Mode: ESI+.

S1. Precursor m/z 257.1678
239.157 100 C13H23N2S+ (H2O lost)
257.168 29 precursor
57.071 18 C4H9+
240.159 17
88.076 12 C4H10NO+ (C9H15NS lost)
195.137 11
154.056 10
95.086 8 C7H11+ (C6H14N2OS lost)
69.070 8 C5H9+ (C8H16N2OS lost)
58.066 7 C3H8N+ (C10H17NOS lost)
71.086 6 C5H11+ (C8H14N2OS lost)
168.071 6
Call: Formula C13H24N2OS ([M+H]+), rings plus double bonds: 3. No structure assigned. Retention time: 238 s.

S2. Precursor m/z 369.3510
369.351 100 precursor
95.086 47 C7H11+
81.070 44 C6H9+
109.101 42 C8H13+
147.117 40 C11H15+
161.132 32 C12H17+
57.071 25 C4H9+
135.117 24 C10H15+
107.086 24 C8H11+
93.070 22 C7H9+
67.055 21 C5H7+
69.070 21 C5H9+
133.101 20 C10H13+
83.086 19 C6H11+
Call: Ion formula C27H45+; adduct and structure open. Class: Steroids and steroid derivatives. Estimated probability 1.00. Retention time: 242 s.
Chance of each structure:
Cholestan-3-One, CC(C)CCCC(C)C1CCC2C3CCC4CC(=O)CCC4(C)C3CCC12C as [M+H-H2O]+ (0.18)
5-beta-cholestan-3-beta,6-beta-diol, CC(C)CCCC(C)C1CCC2C3CC(O)C4CC(O)CCC4(C)C3CCC12C as [M+H-2H2O]+ (0.07)
5beta-cholestane-3alpha,7alpha-diol, CC(C)CCCC(C)C1CCC2C3C(O)CC4CC(O)CCC4(C)C3CCC12C as [M+H-2H2O]+ (0.06)
5alpha-Hydroxycholesterol, CC(C)CCCC(C)C1CCC2C3CCC4(O)CC(O)CCC4(C)C3CCC12C as [M+H-2H2O]+ (0.06)
CC(C)CCCC(C)C1CCC2C3CCC4CC(O)CC(O)C4(C)C3CCC12C as [M+H-2H2O]+ (0.05)
none of these (0.58)

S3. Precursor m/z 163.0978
163.098 100 precursor
122.071 61 C6H8N3+ (C2H3N lost)
54.035 50 C3H4N+ (C5H7N3 lost)
81.045 40 C4H5N2+ (C4H6N2 lost)
82.053 29
123.079 28 C6H9N3+•
83.061 26 C4H7N2+ (C4H4N2 lost)
124.087 20 C6H10N3+ (C2HN lost)
136.087 18 C7H10N3+ (HCN lost)
107.061 17 C6H7N2+ (C2H4N2 lost)
140.082 15
121.064 14 C6H7N3+•
161.082 14
148.087 13
Call: Ion formula C8H11N4+; adduct and structure open. Estimated probability 1.00. Retention time: 249 s.

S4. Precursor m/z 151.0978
111.079 100
110.072 90 C5H8N3+ (C2H3N lost)
151.098 61 precursor
109.076 42 C6H9N2+ (CH2N2 lost)
149.082 37
67.030 36 C3H3N2+ (C4H8N2 lost)
68.050 30 C4H6N+ (C3H5N3 lost)
124.087 29 C6H10N3+ (HCN lost)
111.020 28
110.084 26
95.061 23 C5H7N2+ (C2H4N2 lost)
56.050 22 C3H6N+ (C4H5N3 lost)
112.088 21 C5H10N3+ (C2HN lost)
88.005 21
Call: Ion formula C7H11N4+; adduct and structure open. Estimated probability 0.96. Retention time: 249 s.

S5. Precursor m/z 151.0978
111.079 100
110.072 85 C5H8N3+ (C2H3N lost)
151.098 84 precursor
111.020 53
149.082 50
88.005 50
109.076 44 C6H9N2+ (CH2N2 lost)
124.087 39 C6H10N3+ (HCN lost)
56.050 35 C3H6N+ (C4H5N3 lost)
95.061 31 C5H7N2+ (C2H4N2 lost)
68.050 30 C4H6N+ (C3H5N3 lost)
104.053 26
110.084 26
112.087 23 C5H10N3+ (C2HN lost)
Call: Ion formula C7H11N4+; adduct and structure open. Estimated probability 0.91. Retention time: 231 s.

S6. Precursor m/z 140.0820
98.072 100 C4H8N3+ (C2H2O lost)
122.071 51 C6H8N3+ (H2O lost)
140.082 49 precursor
58.029 23 C2H4NO+ (C4H6N2 lost)
99.056 20 C4H7N2O+ (C2H3N lost)
138.102 20
70.066 19 C4H8N+ (C2H2N2O lost)
116.972 13
56.050 12 C3H6N+ (C3H4N2O lost)
95.061 11 C5H7N2+ (CH3NO lost)
57.045 10 C2H5N2+ (C4H5NO lost)
97.076 9 C5H9N2+ (HNCO lost)
71.061 7 C3H7N2+ (C3H3NO lost)
74.097 6
Call: Ion formula C6H10N3O+; adduct and structure open. Estimated probability 0.99. Retention time: 257 s.

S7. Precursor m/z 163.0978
163.098 100 precursor
122.071 47 C6H8N3+ (C2H3N lost)
54.035 39 C3H4N+ (C5H7N3 lost)
81.045 30 C4H5N2+ (C4H6N2 lost)
82.053 29
83.061 26 C4H7N2+ (C4H4N2 lost)
124.087 23 C6H10N3+ (C2HN lost)
123.079 21 C6H9N3+•
107.061 17 C6H7N2+ (C2H4N2 lost)
148.087 17
136.087 14 C7H10N3+ (HCN lost)
135.104 13
95.061 12 C5H7N2+ (C3H4N2 lost)
121.064 10 C6H7N3+•
Call: Ion formula C8H11N4+; adduct and structure open. Estimated probability 1.00. Retention time: 228 s.

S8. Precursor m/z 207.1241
165.113 100 C8H13N4+ (C2H2O lost)
73.065 89 C4H9O+ (C6H6N4 lost)
124.087 58 C6H10N3+ (C4H5NO lost)
148.087 55 C8H10N3+ (C2H5NO lost)
83.061 50 C4H7N2+ (C6H8N2O lost)
207.124 47 precursor
116.053 42
166.097 30 C8H12N3O+ (C2H3N lost)
59.050 27 C3H7O+ (C7H8N4 lost)
191.143 25
88.022 24
115.964 20
120.081 17 C8H10N+ (C2H5N3O lost)
163.098 14 C8H11N4+ (C2H4O lost)
Call: Best ion formula, uncertain: C10H15N4O+. Estimated probability 0.56. Retention time: 247 s.

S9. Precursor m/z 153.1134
153.113 100 precursor
112.087 91 C5H10N3+ (C2H3N lost)
110.071 74 C5H8N3+ (C2H5N lost)
111.080 58
111.092 54 C6H11N2+ (CH2N2 lost)
151.097 49
136.087 30 C7H10N3+ (NH3 lost)
95.061 29 C5H7N2+ (C2H6N2 lost)
70.066 25 C4H8N+ (C3H5N3 lost)
109.076 25 C6H9N2+ (CH4N2 lost)
124.087 17 C6H10N3+ (CH3N lost)
85.076 17 C4H9N2+ (C3H4N2 lost)
68.050 15 C4H6N+ (C3H7N3 lost)
83.061 15 C4H7N2+ (C3H6N2 lost)
Call: Ion formula C7H13N4+; adduct and structure open. Estimated probability 0.98. Retention time: 260 s.

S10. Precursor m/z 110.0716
110.071 100 precursor
69.045 16 C3H5N2+ (C2H3N lost)
68.050 13 C4H6N+ (CH2N2 lost)
70.066 12 C4H8N+ (CN2 lost)
87.004 11
88.005 8
83.061 5 C4H7N2+ (HCN lost)
97.010 4
93.045 4 C5H5N2+ (NH3 lost)
82.066 2
108.081 2
96.010 2
108.056 2
77.999 2
Call: Ion formula C5H8N3+; adduct and structure open. Estimated probability 1.00. Retention time: 234 s.

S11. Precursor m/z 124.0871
124.087 100 precursor
83.061 11 C4H7N2+ (C2H3N lost)
107.061 4 C6H7N2+ (NH3 lost)
122.071 4
81.045 2 C4H5N2+ (C2H5N lost)
82.066 2 C5H8N+ (CH2N2 lost)
80.050 2 C5H6N+ (CH4N2 lost)
56.050 1 C3H6N+ (C3H4N2 lost)
97.076 1 C5H9N2+ (HCN lost)
84.056 1 C3H6N3+ (C3H4 lost)
84.045 1
70.066 1 C4H8N+ (C2H2N2 lost)
109.076 1
82.053 1
Call: Ion formula C6H10N3+; adduct and structure open. Class: Diazines. Estimated probability 1.00. Retention time: 258 s.

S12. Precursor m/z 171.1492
171.149 100 precursor
72.045 84 C3H6NO+ (C6H13N lost)
89.071 78 C3H9N2O+ (C6H10 lost)
93.058 68 C6H7N+•
92.050 50 C6H6N+ (C3H13NO lost)
86.097 23 C5H12N+ (C4H7NO lost)
83.086 19 C6H11+ (C3H8N2O lost)
55.055 16 C4H7+ (C5H12N2O lost)
84.045 12 C4H6NO+ (C5H13N lost)
130.050 12
132.102 5
72.081 5 C4H10N+ (C5H9NO lost)
65.039 4 C5H5+ (C4H14N2O lost)
94.061 4
Call: Ion C9H19N2O+, likely [M+H]+ of C9H18N2O; structure open. Estimated probability 0.90. Retention time: 228 s.
Chance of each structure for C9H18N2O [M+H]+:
3-Cyclohexyl-1,1-dimethylurea, CN(C)C(=O)NC1CCCCC1 (0.36)
none of these (0.64)

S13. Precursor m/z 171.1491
171.149 100 precursor
72.045 96 C3H6NO+ (C6H13N lost)
89.071 91 C3H9N2O+ (C6H10 lost)
93.058 73 C6H7N+•
92.050 54 C6H6N+ (C3H13NO lost)
83.086 26 C6H11+ (C3H8N2O lost)
86.097 19 C5H12N+ (C4H7NO lost)
55.055 14 C4H7+ (C5H12N2O lost)
130.050 9
84.045 8 C4H6NO+ (C5H13N lost)
124.087 6
153.069 5
132.102 5
98.071 5
Call: Ion C9H19N2O+, likely [M+H]+ of C9H18N2O; structure open. Estimated probability 0.90. Retention time: 260 s.
Chance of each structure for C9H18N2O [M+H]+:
3-Cyclohexyl-1,1-dimethylurea, CN(C)C(=O)NC1CCCCC1 (0.36)
none of these (0.64)

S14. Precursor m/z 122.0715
122.071 100 precursor
81.045 43 C4H5N2+ (C2H3N lost)
83.061 36 C4H7N2+ (C2HN lost)
82.053 34
80.050 19 C5H6N+ (CH2N2 lost)
105.070 19
95.061 16 C5H7N2+ (HCN lost)
107.061 15
54.035 11 C3H4N+ (C3H4N2 lost)
96.045 10
120.081 10
120.056 8
56.050 7 C3H6N+ (C3H2N2 lost)
94.065 6
Call: Ion formula C6H8N3+; adduct and structure open. Estimated probability 0.99. Retention time: 247 s.

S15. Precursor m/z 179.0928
137.082 100 C6H9N4+ (C2H2O lost)
95.061 38 C5H7N2+ (C3H4N2O lost)
136.087 30 C7H10N3+ (HNCO lost)
119.049 27
179.093 24 precursor
88.022 22
110.071 22 C5H8N3+ (C3H3NO lost)
91.055 20
68.050 17 C4H6N+ (C4H5N3O lost)
138.102 16
97.076 15 C5H9N2+ (C3H2N2O lost)
58.066 14 C3H8N+ (C5H3N3O lost)
116.972 13
96.056 13 C4H6N3+ (C4H5NO lost)
Call: Best ion formula, uncertain: C8H11N4O+. Estimated probability 0.74. Retention time: 246 s.

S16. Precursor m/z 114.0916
114.091 100 precursor
70.066 91 C4H8N+ (C2H4O lost)
70.029 13 C3H4NO+ (C3H8 lost)
83.061 10
69.070 7 C5H9+ (CH3NO lost)
79.055 7 C6H7+ (H2O + NH3 lost)
68.050 6 C4H6N+ (C2H6O lost)
96.008 6
96.081 6 C6H10N+ (H2O lost)
86.060 6 C4H8NO+ (C2H4 lost)
58.066 4 C3H8N+ (C3H4O lost)
Call: Ion C6H12NO+, likely [M+H]+ of C6H11NO; structure open. Estimated probability 0.75. Retention time: 239 s.

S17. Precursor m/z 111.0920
83.061 100 C4H7N2+ (C2H4 lost)
111.092 76 precursor
69.045 34 C3H5N2+ (C3H6 lost)
70.066 32 C4H8N+ (C2H3N lost)
87.004 23
109.076 22
68.050 21 C4H6N+ (C2H5N lost)
88.005 17
70.029 15
54.034 11 C3H4N+ (C3H7N lost)
95.061 11 C5H7N2+ (CH4 lost)
97.010 9
96.009 8
93.045 7
Call: Ion formula C6H11N2+; adduct and structure open. Estimated probability 0.95. Retention time: 245 s.

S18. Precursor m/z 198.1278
91.055 100 C7H7+ (C7H9N lost)
74.097 45
198.126 14 precursor
100.076 13
113.082 10
154.159 8
155.092 8
81.045 7
86.097 7
70.066 7 C4H8N+ (C10H8 lost)
179.093 6
92.058 6
137.082 6
83.086 6 C6H11+ (C8H5N lost)
Call: Ion formula C14H16N+; adduct and structure open. Class: Benzene and substituted derivatives. Estimated probability 1.00. Retention time: 254 s.

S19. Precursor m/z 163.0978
163.098 100 precursor
122.071 78 C6H8N3+ (C2H3N lost)
54.035 60 C3H4N+ (C5H7N3 lost)
81.045 50 C4H5N2+ (C4H6N2 lost)
82.053 44
123.079 36 C6H9N3+•
83.061 24 C4H7N2+ (C4H4N2 lost)
136.087 23 C7H10N3+ (HCN lost)
121.064 18 C6H7N3+•
124.087 17 C6H10N3+ (C2HN lost)
140.082 17
120.056 16 C6H6N3+ (C2H5N lost)
95.061 15 C5H7N2+ (C3H4N2 lost)
161.082 14
Call: Ion formula C8H11N4+; adduct and structure open. Estimated probability 1.00. Retention time: 260 s.

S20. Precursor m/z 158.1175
112.112 100 C7H14N+ (CH2O2 lost)
86.097 90 C5H12N+ (C3H4O2 lost)
72.081 37 C4H10N+ (C4H6O2 lost)
56.050 30 C3H6N+ (C5H10O2 lost)
69.070 25 C5H9+ (C3H7NO2 lost)
158.117 25 precursor
102.055 21 C4H8NO2+ (C4H8 lost)
70.066 19 C4H8N+ (C4H8O2 lost)
102.092 15 C5H12NO+ (C3H4O lost)
87.056 9
118.086 8 C5H12NO2+ (C3H4 lost)
90.977 8
113.116 8
130.122 7 C7H16NO+ (CO lost)
Call: Ion C8H16NO2+, likely [M+H]+ of C8H15NO2; structure open. Estimated probability 0.85. Retention time: 252 s.
Chance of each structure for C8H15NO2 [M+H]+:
2-(ethenylamino)-4-methylpentanoic acid, C=CNC(CC(C)C)C(=O)O (0.13)
2-methyl-4-(2-methylpropyl)-1,3-oxazolidin-5-one, CC(C)CC1NC(C)OC1=O (0.04)
none of these (0.83)

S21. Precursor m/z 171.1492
171.149 100 precursor
89.071 88 C3H9N2O+ (C6H10 lost)
72.045 80 C3H6NO+ (C6H13N lost)
93.058 73 C6H7N+•
92.050 56 C6H6N+ (C3H13NO lost)
83.086 22 C6H11+ (C3H8N2O lost)
86.097 21 C5H12N+ (C4H7NO lost)
55.055 17 C4H7+ (C5H12N2O lost)
84.045 9 C4H6NO+ (C5H13N lost)
130.050 9
72.081 6 C4H10N+ (C5H9NO lost)
153.070 6
94.061 5
132.102 5
Call: Ion C9H19N2O+, likely [M+H]+ of C9H18N2O; structure open. Estimated probability 0.90. Retention time: 249 s.
Chance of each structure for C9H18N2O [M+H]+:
3-Cyclohexyl-1,1-dimethylurea, CN(C)C(=O)NC1CCCCC1 (0.36)
none of these (0.64)

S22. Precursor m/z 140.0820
98.072 100 C4H8N3+ (C2H2O lost)
140.082 62 precursor
122.071 57 C6H8N3+ (H2O lost)
99.055 30 C4H7N2O+ (C2H3N lost)
58.029 23 C2H4NO+ (C4H6N2 lost)
70.066 20 C4H8N+ (C2H2N2O lost)
138.102 20
116.972 18
56.050 14 C3H6N+ (C3H4N2O lost)
97.076 13 C5H9N2+ (HNCO lost)
74.097 11
95.060 11 C5H7N2+ (CH3NO lost)
57.045 10 C2H5N2+ (C4H5NO lost)
59.061 8 C2H7N2+ (C4H3NO lost)
Call: Ion formula C6H10N3O+; adduct and structure open. Estimated probability 0.99. Retention time: 236 s.

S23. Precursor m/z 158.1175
112.112 100 C7H14N+ (CH2O2 lost)
86.097 82 C5H12N+ (C3H4O2 lost)
72.081 48 C4H10N+ (C4H6O2 lost)
56.050 31 C3H6N+ (C5H10O2 lost)
158.117 31 precursor
69.070 25 C5H9+ (C3H7NO2 lost)
102.055 20 C4H8NO2+ (C4H8 lost)
70.066 20 C4H8N+ (C4H8O2 lost)
102.092 17 C5H12NO+ (C3H4O lost)
118.086 12 C5H12NO2+ (C3H4 lost)
87.056 9
116.071 9 C5H10NO2+ (C3H6 lost)
112.076 8 C6H10NO+ (C2H6O lost)
135.982 7
Call: Ion C8H16NO2+, likely [M+H]+ of C8H15NO2; structure open. Estimated probability 0.85. Retention time: 231 s.
Chance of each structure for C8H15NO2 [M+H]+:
2-(ethenylamino)-4-methylpentanoic acid, C=CNC(CC(C)C)C(=O)O (0.13)
2-methyl-4-(2-methylpropyl)-1,3-oxazolidin-5-one, CC(C)CC1NC(C)OC1=O (0.04)
none of these (0.83)

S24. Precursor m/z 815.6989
184.073 100 C5H15NO4P+
86.097 27 C5H12N+
125.000 19 C2H6O4P+
60.081 6 C3H10N+
185.077 4
Call: [M+H]+ of SM 42:1;O2, C47H95N2O6P (rule-based lipid annotation). Retention time: 226 s.

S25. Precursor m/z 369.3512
369.350 100 precursor
81.070 54 C6H9+
147.117 54 C11H15+
109.102 52 C8H13+
95.086 42 C7H11+
161.132 33 C12H17+
105.070 30 C8H9+
60.081 30
69.070 30 C5H9+
67.055 26 C5H7+
135.117 25 C10H15+
57.071 25 C4H9+
107.085 25 C8H11+
93.070 24 C7H9+
Call: Ion formula C27H45+; adduct and structure open. Class: Steroids and steroid derivatives. Estimated probability 1.00. Retention time: 252 s.
Chance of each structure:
Cholestan-3-One, CC(C)CCCC(C)C1CCC2C3CCC4CC(=O)CCC4(C)C3CCC12C as [M+H-H2O]+ (0.18)
5-beta-cholestan-3-beta,6-beta-diol, CC(C)CCCC(C)C1CCC2C3CC(O)C4CC(O)CCC4(C)C3CCC12C as [M+H-2H2O]+ (0.07)
5beta-cholestane-3alpha,7alpha-diol, CC(C)CCCC(C)C1CCC2C3C(O)CC4CC(O)CCC4(C)C3CCC12C as [M+H-2H2O]+ (0.06)
5alpha-Hydroxycholesterol, CC(C)CCCC(C)C1CCC2C3CCC4(O)CC(O)CCC4(C)C3CCC12C as [M+H-2H2O]+ (0.06)
CC(C)CCCC(C)C1CCC2C3CCC4CC(O)CC(O)C4(C)C3CCC12C as [M+H-2H2O]+ (0.05)
none of these (0.58)

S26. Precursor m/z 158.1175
112.112 100 C7H14N+ (CH2O2 lost)
86.097 83 C5H12N+ (C3H4O2 lost)
72.081 40 C4H10N+ (C4H6O2 lost)
56.050 27 C3H6N+ (C5H10O2 lost)
158.117 27 precursor
102.055 21 C4H8NO2+ (C4H8 lost)
69.070 21 C5H9+ (C3H7NO2 lost)
70.066 19 C4H8N+ (C4H8O2 lost)
102.092 14 C5H12NO+ (C3H4O lost)
118.086 9 C5H12NO2+ (C3H4 lost)
135.982 8
87.056 7
90.977 7
130.123 7 C7H16NO+ (CO lost)
Call: Ion C8H16NO2+, likely [M+H]+ of C8H15NO2; structure open. Estimated probability 0.85. Retention time: 241 s.
Chance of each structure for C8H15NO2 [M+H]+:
2-(ethenylamino)-4-methylpentanoic acid, C=CNC(CC(C)C)C(=O)O (0.13)
2-methyl-4-(2-methylpropyl)-1,3-oxazolidin-5-one, CC(C)CC1NC(C)OC1=O (0.04)
none of these (0.83)

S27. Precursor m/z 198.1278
91.055 100 C7H7+ (C7H9N lost)
74.097 47
198.127 15 precursor
100.076 14
113.082 10
86.097 9
81.045 7
70.066 7 C4H8N+ (C10H8 lost)
92.058 7
154.159 7
137.082 6
155.093 6
177.008 6
110.071 6
Call: Ion formula C14H16N+; adduct and structure open. Estimated probability 1.00. Retention time: 265 s.

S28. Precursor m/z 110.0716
110.071 100 precursor
69.045 17 C3H5N2+ (C2H3N lost)
70.066 13 C4H8N+ (CN2 lost)
68.050 13 C4H6N+ (CH2N2 lost)
87.004 10
88.005 9
83.061 5 C4H7N2+ (HCN lost)
97.010 4
93.045 4 C5H5N2+ (NH3 lost)
82.066 2
94.065 2
108.056 2
108.081 2
56.050 2 C3H6N+ (C2H2N2 lost)
Call: Ion formula C5H8N3+; adduct and structure open. Estimated probability 1.00. Retention time: 256 s.

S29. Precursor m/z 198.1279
91.055 100 C7H7+ (C7H9N lost)
74.097 44
100.076 16
198.128 12 precursor
86.097 7
83.086 6 C6H11+ (C8H5N lost)
57.071 6 C4H9+ (C10H7N lost)
92.058 6
113.082 6
154.159 6
72.045 5
69.070 4 C5H9+ (C9H7N lost)
Call: Ion formula C14H16N+; adduct and structure open. Estimated probability 1.00. Retention time: 233 s.

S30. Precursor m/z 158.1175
112.112 100 C7H14N+ (CH2O2 lost)
86.097 92 C5H12N+ (C3H4O2 lost)
56.050 32 C3H6N+ (C5H10O2 lost)
72.081 32 C4H10N+ (C4H6O2 lost)
158.117 26 precursor
69.070 25 C5H9+ (C3H7NO2 lost)
102.055 22 C4H8NO2+ (C4H8 lost)
70.066 17 C4H8N+ (C4H8O2 lost)
102.092 10 C5H12NO+ (C3H4O lost)
113.115 8
130.122 8 C7H16NO+ (CO lost)
118.086 8 C5H12NO2+ (C3H4 lost)
90.977 8
120.056 7
Call: Ion C8H16NO2+, likely [M+H]+ of C8H15NO2; structure open. Estimated probability 0.85. Retention time: 263 s.
Chance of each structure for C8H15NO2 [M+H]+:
2-(ethenylamino)-4-methylpentanoic acid, C=CNC(CC(C)C)C(=O)O (0.13)
2-methyl-4-(2-methylpropyl)-1,3-oxazolidin-5-one, CC(C)CC1NC(C)OC1=O (0.04)
none of these (0.83)

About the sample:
Acquired on: Q Exactive Plus
Run details: run type: pooled QC; method: C8 column, positive mode, Q Exactive Plus
Dataset: carnitine treatment, acute stage Chagas disease, liver and oesophagus, positive mode
Tags: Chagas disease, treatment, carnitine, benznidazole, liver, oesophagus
